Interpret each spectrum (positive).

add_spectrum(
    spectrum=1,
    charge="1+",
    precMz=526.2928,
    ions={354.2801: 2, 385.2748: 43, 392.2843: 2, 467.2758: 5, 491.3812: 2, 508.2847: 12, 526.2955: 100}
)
lysophosphatidylethanolamine; LPE 22:6; C27H44NO7P; [M+H]+. RT 1.3 min.
Peak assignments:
- 354.2801 C24H36NO+
- 385.2748 C25H37O3+
- 508.2847 C27H43NO6P+ (loss of H2O)
- 526.2955 C27H45NO7P+ precursor

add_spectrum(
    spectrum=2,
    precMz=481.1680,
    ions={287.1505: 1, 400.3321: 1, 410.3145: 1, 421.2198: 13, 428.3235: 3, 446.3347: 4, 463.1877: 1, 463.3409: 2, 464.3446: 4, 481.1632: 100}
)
Unassigned. RT 0.7 min.

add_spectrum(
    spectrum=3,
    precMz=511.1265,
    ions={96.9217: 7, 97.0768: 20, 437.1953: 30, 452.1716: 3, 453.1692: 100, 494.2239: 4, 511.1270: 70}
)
No annotation. RT 0.7 min.

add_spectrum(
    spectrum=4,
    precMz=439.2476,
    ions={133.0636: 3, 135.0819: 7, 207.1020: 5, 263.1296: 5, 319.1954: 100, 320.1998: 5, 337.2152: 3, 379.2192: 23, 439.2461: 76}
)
Unknown. RT 1.9 min.

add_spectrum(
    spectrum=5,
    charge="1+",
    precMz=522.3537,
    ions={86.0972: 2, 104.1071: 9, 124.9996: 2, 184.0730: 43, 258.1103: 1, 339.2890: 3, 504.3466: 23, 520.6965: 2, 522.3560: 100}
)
LPC 18:1, C26H52NO7P, [M+H]+; lysophosphatidylcholine by its class-specific fragments. RT 1.7 min.
Peak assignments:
- 86.0972 C5H12N+
- 104.1071 C5H14NO+
- 124.9996 C2H6O4P+
- 184.0730 C5H15NO4P+
- 339.2890 C21H39O3+
- 504.3466 C26H51NO6P+ (loss of H2O)
- 522.3560 C26H53NO7P+ precursor

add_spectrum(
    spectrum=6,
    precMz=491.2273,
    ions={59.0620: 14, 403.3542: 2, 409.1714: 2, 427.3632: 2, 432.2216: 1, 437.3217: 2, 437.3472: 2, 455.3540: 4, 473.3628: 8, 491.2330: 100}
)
Not annotated. RT 0.9 min.

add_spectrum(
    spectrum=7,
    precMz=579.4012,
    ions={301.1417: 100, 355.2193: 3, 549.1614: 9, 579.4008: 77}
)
Unknown. RT 1.8 min.

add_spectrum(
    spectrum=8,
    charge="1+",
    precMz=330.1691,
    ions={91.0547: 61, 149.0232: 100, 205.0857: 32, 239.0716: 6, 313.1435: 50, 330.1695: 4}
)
[M+NH4]+ of C19H20O4: Benzyl butyl phthalate, CCCCOC(=O)c1ccccc1C(=O)OCc1ccccc1, or an isomer much like it. Class: Benzene and substituted derivatives. Confidence 0.99. RT 1.1 min.
Peak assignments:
- 91.0547 C7H7+
- 149.0232 C8H5O3+
- 205.0857 C12H13O3+
- 313.1435 C19H21O4+ (loss of NH3)
- 330.1695 C19H24NO4+ precursor
Candidates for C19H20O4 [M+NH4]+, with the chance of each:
- Benzyl butyl phthalate, CCCCOC(=O)c1ccccc1C(=O)OCc1ccccc1 (0.99)
- not listed (0.01)

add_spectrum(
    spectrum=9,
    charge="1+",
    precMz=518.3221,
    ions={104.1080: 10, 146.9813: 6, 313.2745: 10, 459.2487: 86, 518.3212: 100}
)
LPC 16:0, C24H50NO7P, [M+Na]+ (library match). RT 1.6 min.
Peak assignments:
- 104.1080 C5H14NO+
- 146.9813 C2H5NaO4P+
- 313.2745 C19H37O3+
- 459.2487 C21H41NaO7P+ (loss of C3H9N)
- 518.3212 C24H50NNaO7P+ precursor

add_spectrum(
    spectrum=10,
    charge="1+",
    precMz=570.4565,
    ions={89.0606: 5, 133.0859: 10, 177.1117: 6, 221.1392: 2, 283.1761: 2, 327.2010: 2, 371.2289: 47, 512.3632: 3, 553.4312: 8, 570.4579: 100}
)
Ion C29H64NO9+, likely [M+NH4]+ of C29H60O9; structure open. Confidence 0.96. RT 1.9 min.
Peak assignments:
- 89.0606 C4H9O2+
- 133.0859 C6H13O3+
- 177.1117 C8H17O4+
- 221.1392 C10H21O5+
- 327.2010 C14H31O8+
- 371.2289 C16H35O9+
- 553.4312 C29H61O9+ (loss of NH3)
- 570.4579 C29H64NO9+ precursor
Candidates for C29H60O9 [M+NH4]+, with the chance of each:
- CCCCCCCCCCCC(C)OCCOCCOCCOCCOCCOCCOCCOCCO (0.23)
- CCCCCCCCCCCCCOCCOCCOCCOCCOCCOCCOCCOCCO (0.06)
- CCCCCCC(CCCCCC)OCCOCCOCCOCCOCCOCCOCCOCCO (in silico) (0.03)
- not listed (0.68)

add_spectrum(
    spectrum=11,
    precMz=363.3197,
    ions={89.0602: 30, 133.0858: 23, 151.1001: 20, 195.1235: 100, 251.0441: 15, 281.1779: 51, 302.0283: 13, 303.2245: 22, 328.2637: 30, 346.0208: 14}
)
No confident match or formula. RT 1.8 min.

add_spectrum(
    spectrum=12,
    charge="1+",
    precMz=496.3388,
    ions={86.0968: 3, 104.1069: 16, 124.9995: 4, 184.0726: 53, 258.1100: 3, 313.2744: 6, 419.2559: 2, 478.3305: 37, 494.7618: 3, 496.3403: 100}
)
Fragments are those of a lysophosphatidylcholine. Mass fits LPC 16:0, C24H50NO7P, as [M+H]+. RT 1.7 min.
Peak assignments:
- 86.0968 C5H12N+
- 104.1069 C5H14NO+
- 124.9995 C2H6O4P+
- 184.0726 C5H15NO4P+
- 258.1100 C8H21NO6P+
- 313.2744 C19H37O3+
- 419.2559 C21H40O6P+ (loss of C3H11NO)
- 478.3305 C24H49NO6P+ (loss of H2O)
- 496.3403 C24H51NO7P+ precursor

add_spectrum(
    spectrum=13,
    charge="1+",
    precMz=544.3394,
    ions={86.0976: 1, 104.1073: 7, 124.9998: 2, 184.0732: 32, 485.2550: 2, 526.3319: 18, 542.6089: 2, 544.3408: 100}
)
LPC 20:4, C28H50NO7P, [M+H]+; lysophosphatidylcholine by its class-specific fragments. The chain is known only by its carbons and double bonds. RT 1.3 min.
Peak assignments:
- 104.1073 C5H14NO+
- 124.9998 C2H6O4P+
- 184.0732 C5H15NO4P+
- 526.3319 C28H49NO6P+ (loss of H2O)
- 544.3408 C28H51NO7P+ precursor

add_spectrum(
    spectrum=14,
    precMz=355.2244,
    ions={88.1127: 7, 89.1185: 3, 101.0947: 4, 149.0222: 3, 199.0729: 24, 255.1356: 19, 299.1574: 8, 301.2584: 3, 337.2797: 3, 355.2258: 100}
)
No annotation. RT 1.1 min.

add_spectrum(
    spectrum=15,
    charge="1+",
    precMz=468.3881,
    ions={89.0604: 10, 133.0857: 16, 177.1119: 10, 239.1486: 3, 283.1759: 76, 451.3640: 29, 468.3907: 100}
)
Ion C24H54NO7+, likely [M+NH4]+ of C24H50O7; structure open. Confidence 0.98. RT 1.7 min.
Peak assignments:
- 283.1759 C12H27O7+
- 451.3640 C24H51O7+ (loss of NH3)
- 468.3907 C24H54NO7+ precursor
Candidates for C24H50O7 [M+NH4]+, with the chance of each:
- Hexaethylene glycol monododecyl ether, CCCCCCCCCCCCOCCOCCOCCOCCOCCOCCO (0.45)
- CCCCCCCCCCC(C)OCCOCCOCCOCCOCCOCCO (in silico) (0.04)
- CCCCCCCC(CCCC)OCCOCCOCCOCCOCCOCCO (0.03)
- not listed (0.48)

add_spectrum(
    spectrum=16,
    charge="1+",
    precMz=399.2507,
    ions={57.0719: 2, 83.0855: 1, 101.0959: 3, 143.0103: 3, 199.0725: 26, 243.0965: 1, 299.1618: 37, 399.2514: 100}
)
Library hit: Tri(butoxyethyl)phosphate; C18H39O7P; [M+H]+; CCCCOCCOP(=O)(OCCOCCCC)OCCOCCCC. Ambiguous: CCCCOC(C)OP(=O)(OC(C)OCCCC)OC(C)OCCCC fits too. RT 1.3 min.
Peak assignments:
- 83.0855 C6H11+
- 101.0959 C6H13O+
- 143.0103 C2H8O5P+
- 199.0725 C6H16O5P+
- 299.1618 C12H28O6P+
- 399.2514 C18H40O7P+ precursor

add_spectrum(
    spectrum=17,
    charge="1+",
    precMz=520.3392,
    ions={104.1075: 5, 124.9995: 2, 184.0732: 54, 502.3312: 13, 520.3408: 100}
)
Level 3: LPC 18:2 | C26H50NO7P | [M+H]+. RT 1.2 min.
Peak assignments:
- 104.1075 C5H14NO+
- 124.9995 C2H6O4P+
- 184.0732 C5H15NO4P+
- 502.3312 C26H49NO6P+ (loss of H2O)
- 520.3408 C26H51NO7P+ precursor

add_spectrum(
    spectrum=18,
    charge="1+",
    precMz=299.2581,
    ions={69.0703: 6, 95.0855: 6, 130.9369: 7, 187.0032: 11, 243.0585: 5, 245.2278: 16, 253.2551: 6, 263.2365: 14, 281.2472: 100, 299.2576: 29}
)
Ion C18H35O3+, likely [M+H]+ of C18H34O3; structure open. Confidence 0.97. RT 1.0 min.
Peak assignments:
- 69.0703 C5H9+
- 95.0855 C7H11+
- 245.2278 C18H29+ (loss of 3 H2O)
- 263.2365 C18H31O+ (loss of 2 H2O)
- 281.2472 C18H33O2+ (loss of H2O)
- 299.2576 C18H35O3+ precursor
Candidates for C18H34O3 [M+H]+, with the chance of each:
- 10-Oxooctadecanoic acid, CCCCCCCCC(=O)CCCCCCCCC(=O)O (0.16)
- FA 18:1+1O, CCCCCCCCC1OC1CCCCCCCC(=O)O (0.07)
- 9-Oxooctadecanoic acid, CCCCCCCCCC(=O)CCCCCCCC(=O)O (0.04)
- 8-oxo-octadecanoic acid, CCCCCCCCCCC(=O)CCCCCCC(=O)O (0.04)
- not listed (0.69)

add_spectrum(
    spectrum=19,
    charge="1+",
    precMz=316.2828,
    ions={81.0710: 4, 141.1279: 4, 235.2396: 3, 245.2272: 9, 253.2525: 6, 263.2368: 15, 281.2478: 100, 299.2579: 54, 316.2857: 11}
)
Ion C18H38NO3+, likely [M+NH4]+ of C18H34O3; structure open. Confidence 0.98. RT 1.1 min.
Peak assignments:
- 245.2272 C18H29+ (loss of H9NO3)
- 253.2525 C17H33O+ (loss of CH5NO2)
- 263.2368 C18H31O+ (loss of 2 H2O + NH3)
- 281.2478 C18H33O2+ (loss of H2O + NH3)
- 299.2579 C18H35O3+ (loss of NH3)
- 316.2857 C18H38NO3+ precursor
Candidates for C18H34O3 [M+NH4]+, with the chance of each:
- 10-Oxooctadecanoic acid, CCCCCCCCC(=O)CCCCCCCCC(=O)O (0.19)
- FA 18:1+1O, CCCCCCCCC1OC1CCCCCCCC(=O)O (0.13)
- 9-Oxooctadecanoic acid, CCCCCCCCCC(=O)CCCCCCCC(=O)O (0.10)
- 8-oxo-octadecanoic acid, CCCCCCCCCCC(=O)CCCCCCC(=O)O (0.03)
- 12-Oxooctadecanoic acid, CCCCCCC(=O)CCCCCCCCCCC(=O)O (0.03)
- not listed (0.52)

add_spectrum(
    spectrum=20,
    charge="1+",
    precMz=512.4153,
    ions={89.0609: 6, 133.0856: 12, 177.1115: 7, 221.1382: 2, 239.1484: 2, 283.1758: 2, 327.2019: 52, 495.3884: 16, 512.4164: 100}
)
Ion C26H58NO8+, likely [M+NH4]+ of C26H54O8; structure open. Class: Organooxygen compounds. Confidence 0.97. RT 1.6 min.
Peak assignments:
- 133.0856 C6H13O3+
- 177.1115 C8H17O4+
- 221.1382 C10H21O5+
- 283.1758 C12H27O7+
- 327.2019 C14H31O8+
- 495.3884 C26H55O8+ (loss of NH3)
- 512.4164 C26H58NO8+ precursor
Candidates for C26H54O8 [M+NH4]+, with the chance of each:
- Dodecylheptaglycol, CCCCCCCCCCCCOCCOCCOCCOCCOCCOCCOCCO (0.18)
- CCCCCCCCCCC(C)OCCOCCOCCOCCOCCOCCOCCO (in silico) (0.07)
- CCCCCCCC(CCCC)OCCOCCOCCOCCOCCOCCOCCO (0.06)
- not listed (0.69)

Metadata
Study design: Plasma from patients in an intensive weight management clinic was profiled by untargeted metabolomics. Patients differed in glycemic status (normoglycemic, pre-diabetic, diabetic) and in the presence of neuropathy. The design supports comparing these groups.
Method: reversed-phase LC-MS QTOF positive mode
Run type: pooled QC
Study: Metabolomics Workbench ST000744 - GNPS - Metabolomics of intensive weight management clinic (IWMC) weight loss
